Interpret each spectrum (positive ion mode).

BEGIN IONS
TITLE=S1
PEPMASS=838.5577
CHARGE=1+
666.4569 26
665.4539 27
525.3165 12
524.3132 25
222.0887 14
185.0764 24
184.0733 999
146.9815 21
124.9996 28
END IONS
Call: Ion formula C46H81NO10P+; adduct and structure open. Class: Glycerophospholipids. (p = 0.97). tR 6.6 min. Collision energy 30.
Peak formulas, by exact mass: 184.0733 C5H15NO4P+

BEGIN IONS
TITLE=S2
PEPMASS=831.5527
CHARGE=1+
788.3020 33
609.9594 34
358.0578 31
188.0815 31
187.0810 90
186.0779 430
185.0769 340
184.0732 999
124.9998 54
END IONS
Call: Unassigned. tR 6.6 min. Collision energy 30.

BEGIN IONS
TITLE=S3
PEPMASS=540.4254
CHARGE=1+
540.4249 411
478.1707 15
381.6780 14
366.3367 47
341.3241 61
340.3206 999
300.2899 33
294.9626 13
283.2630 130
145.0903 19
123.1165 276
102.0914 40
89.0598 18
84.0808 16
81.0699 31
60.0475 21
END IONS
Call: Ion formula C31H58NO6+; adduct and structure open. Class: Fatty Acyls. (p = 0.96). tR 6.6 min. Collision energy 30.
Peak formulas, by exact mass: 123.1165 C9H15+; 283.2630 C18H35O2+; 340.3206 C21H42NO2+; 366.3367 C23H44NO2+; 540.4249 precursor

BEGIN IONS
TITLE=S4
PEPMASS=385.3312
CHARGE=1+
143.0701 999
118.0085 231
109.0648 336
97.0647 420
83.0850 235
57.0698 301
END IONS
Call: Best ion formula, uncertain: C23H45O4+. (p = 0.69). tR 6.5 min. Collision energy 30.
Ranked candidates for C23H44O4 [M+H]+: bis(2-ethylhexyl) heptanedioate, CCCCC(CC)COC(=O)CCCCCC(=O)OCC(CC)CCCC (0.16); not listed (0.84)
Peak formulas, by exact mass: 57.0698 C4H9+; 83.0850 C6H11+; 97.0647 C6H9O+; 109.0648 C7H9O+; 143.0701 C7H11O3+

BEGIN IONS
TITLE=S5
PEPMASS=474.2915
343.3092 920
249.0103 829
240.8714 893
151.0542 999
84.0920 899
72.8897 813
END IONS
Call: Unassigned. tR 6.6 min. Collision energy 30.

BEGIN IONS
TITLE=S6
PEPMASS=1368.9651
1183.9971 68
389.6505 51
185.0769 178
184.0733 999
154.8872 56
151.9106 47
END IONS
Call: Not annotated. tR 6.6 min. Collision energy 30.

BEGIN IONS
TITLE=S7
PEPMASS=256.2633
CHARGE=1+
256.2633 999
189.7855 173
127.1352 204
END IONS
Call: Ion formula C16H34NO+; adduct and structure open. Possibly formed in the source. (p = 0.92). tR 6.6 min. Collision energy 30.

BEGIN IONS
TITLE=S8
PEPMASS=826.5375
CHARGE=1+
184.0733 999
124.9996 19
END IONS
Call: Lipid PC 40:10 (C48H76NO8P, [M+H]+); chains and positions are not fixed. (p = 0.99). tR 6.7 min. Collision energy 30.
Peak formulas, by exact mass: 184.0733 C5H15NO4P+

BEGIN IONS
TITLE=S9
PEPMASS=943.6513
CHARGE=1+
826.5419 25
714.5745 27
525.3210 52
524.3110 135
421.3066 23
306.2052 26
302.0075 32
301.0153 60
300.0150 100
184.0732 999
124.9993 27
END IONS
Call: No annotation. tR 6.6 min. Collision energy 30.

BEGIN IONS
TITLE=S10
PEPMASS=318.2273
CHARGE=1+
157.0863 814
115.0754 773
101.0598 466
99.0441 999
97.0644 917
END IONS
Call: Ion formula C16H32NO5+; adduct and structure open. (p = 0.90). tR 6.8 min. Collision energy 30.
Peak formulas, by exact mass: 97.0644 C6H9O+; 99.0441 C5H7O2+; 101.0598 C5H9O2+; 115.0754 C6H11O2+; 157.0863 C8H13O3+

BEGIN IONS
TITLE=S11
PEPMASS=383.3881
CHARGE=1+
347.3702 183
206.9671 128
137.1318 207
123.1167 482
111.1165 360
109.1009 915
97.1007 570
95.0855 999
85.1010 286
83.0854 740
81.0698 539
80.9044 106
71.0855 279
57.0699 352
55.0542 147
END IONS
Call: Ion C25H51O2+, likely [M+H]+ of C25H50O2; structure open. (p = 0.96). tR 6.7 min. Collision energy 30.
Peak formulas, by exact mass: 55.0542 C4H7+; 57.0699 C4H9+; 71.0855 C5H11+; 81.0698 C6H9+; 83.0854 C6H11+; 85.1010 C6H13+; 95.0855 C7H11+; 97.1007 C7H13+; 109.1009 C8H13+; 111.1165 C8H15+; 123.1167 C9H15+; 137.1318 C10H17+

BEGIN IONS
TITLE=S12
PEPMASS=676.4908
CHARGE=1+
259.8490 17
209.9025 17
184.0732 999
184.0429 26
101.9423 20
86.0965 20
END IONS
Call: Lipid: PC 28:1 (C36H70NO8P, [M+H]+). tR 6.7 min. Collision energy 30.
Peak formulas, by exact mass: 184.0732 C5H15NO4P+

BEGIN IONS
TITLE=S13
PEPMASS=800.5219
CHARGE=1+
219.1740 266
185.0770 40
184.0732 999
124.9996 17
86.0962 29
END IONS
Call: Ion C46H75NO8P+, likely [M+H]+ of C46H74NO8P; structure open. Class: Glycerophospholipids. (p = 0.94). tR 6.7 min. Collision energy 30.
Peak formulas, by exact mass: 184.0732 C5H15NO4P+; 219.1740 C15H23O+

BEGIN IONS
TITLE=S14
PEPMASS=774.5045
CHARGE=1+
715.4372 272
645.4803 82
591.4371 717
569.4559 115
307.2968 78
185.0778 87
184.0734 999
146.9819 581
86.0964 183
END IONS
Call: Ion formula C42H74NNaO8P+; adduct and structure open. Class: Glycerophospholipids. (p = 0.96). tR 6.9 min. Collision energy 30.
Peak formulas, by exact mass: 86.0964 C5H12N+; 146.9819 C2H5NaO4P+; 307.2968 C19H40NaO+; 569.4559 C37H61O4+

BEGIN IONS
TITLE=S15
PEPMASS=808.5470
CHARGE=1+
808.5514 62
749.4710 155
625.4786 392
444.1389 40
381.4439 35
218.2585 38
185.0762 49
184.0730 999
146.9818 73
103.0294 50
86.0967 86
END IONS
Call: Ion formula C43H80NNaO9P+; adduct and structure open. Class: Glycerophospholipids. This ion alone may not settle the call. (p = 0.91). tR 6.7 min. Collision energy 30.
Peak formulas, by exact mass: 86.0967 C5H12N+; 146.9818 C2H5NaO4P+; 749.4710 C40H71NaO9P+; 808.5514 precursor

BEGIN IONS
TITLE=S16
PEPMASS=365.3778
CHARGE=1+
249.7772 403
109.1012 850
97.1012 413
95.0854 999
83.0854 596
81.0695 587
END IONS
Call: Best ion formula, uncertain: C25H49O+. (p = 0.83). tR 6.6 min. Collision energy 30.
Peak formulas, by exact mass: 81.0695 C6H9+; 83.0854 C6H11+; 95.0854 C7H11+; 97.1012 C7H13+; 109.1012 C8H13+

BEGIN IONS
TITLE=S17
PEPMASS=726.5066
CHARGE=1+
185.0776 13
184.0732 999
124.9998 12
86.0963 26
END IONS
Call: Ion C40H73NO8P+, likely [M+H]+ of C40H72NO8P; structure open. Class: Glycerophospholipids. (p = 0.95). tR 6.8 min. Collision energy 30.
Peak formulas, by exact mass: 184.0732 C5H15NO4P+

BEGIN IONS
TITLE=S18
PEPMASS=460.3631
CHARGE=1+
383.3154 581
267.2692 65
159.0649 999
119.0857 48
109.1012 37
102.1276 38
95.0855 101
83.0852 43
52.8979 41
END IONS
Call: Ion formula C25H50NO6+; adduct and structure open. (p = 0.99). tR 6.8 min. Collision energy 30.
Peak formulas, by exact mass: 83.0852 C6H11+; 95.0855 C7H11+; 119.0857 C9H11+; 159.0649 C7H11O4+; 383.3154 C23H43O4+

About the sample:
Species: Caenorhabditis elegans
Mass spectrometer: Thermo Orbitrap ID-X Tribrid
Study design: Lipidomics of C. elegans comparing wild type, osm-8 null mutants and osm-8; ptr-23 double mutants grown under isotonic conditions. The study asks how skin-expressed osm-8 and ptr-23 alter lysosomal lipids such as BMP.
Sample metadata: material: whole worms (day 1 adults); medium: NGM plates with OP50, 51 mM NaCl; genotype: wild type; time: day 1 adult; method: positive mode lipidomics, C18
Dataset: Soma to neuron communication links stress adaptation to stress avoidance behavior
